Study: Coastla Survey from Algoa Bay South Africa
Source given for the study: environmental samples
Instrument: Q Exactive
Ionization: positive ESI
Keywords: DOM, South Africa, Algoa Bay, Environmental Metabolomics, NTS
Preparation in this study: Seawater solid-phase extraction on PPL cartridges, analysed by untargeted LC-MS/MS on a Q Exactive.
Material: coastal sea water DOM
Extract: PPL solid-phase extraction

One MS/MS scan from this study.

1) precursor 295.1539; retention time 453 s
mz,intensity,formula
295.154,64,C16H23O5+ precursor
277.180,56,
277.144,63,C16H21O4+ loss of H2O
263.128,63,C15H19O4+ loss of CH4O
259.170,37,
259.134,31,C16H19O3+ loss of 2 H2O
249.149,47,C15H21O3+ loss of CH2O2
245.154,36,
245.118,44,C15H17O3+ loss of CH6O2
235.132,72,C14H19O3+ loss of C2H4O2
231.138,43,C15H19O2+ loss of CH2O2 + H2O
221.117,29,C13H17O3+ loss of C3H6O2
217.157,32,
217.122,100,C14H17O2+ loss of C2H6O3
203.143,29,C14H19O+ loss of C2H4O4
203.106,45,C13H15O2+ loss of C3H8O3
199.112,35,C14H15O+ loss of C2H8O4
199.070,53,
189.127,57,C13H17O+
175.112,59,C12H15O+
171.117,42,C13H15+
161.096,48,C11H13O+
159.117,31,C12H15+
157.101,45,C12H13+
147.117,40,C11H15+
147.080,29,C10H11O+
145.101,30,C11H13+
135.080,30,
133.101,56,
123.081,35,C8H11O+
121.101,40,
119.086,43,C9H11+
107.086,42,C8H11+
105.070,32,C8H9+
95.086,38,C7H11+
93.070,32,C7H9+
Call: Ion C16H23O5+, likely [M+H]+ of C16H22O5; structure open.
Ranked candidates for C16H22O5 [M+H]+: 8% COC(=O)C(C)=C1C2OC(=O)C(C)C2CCC1(C)CC=O | 4% COC1OC2C=C(C)CCC3OC3(C)CC3OC(=O)C1C23 | 88% something else
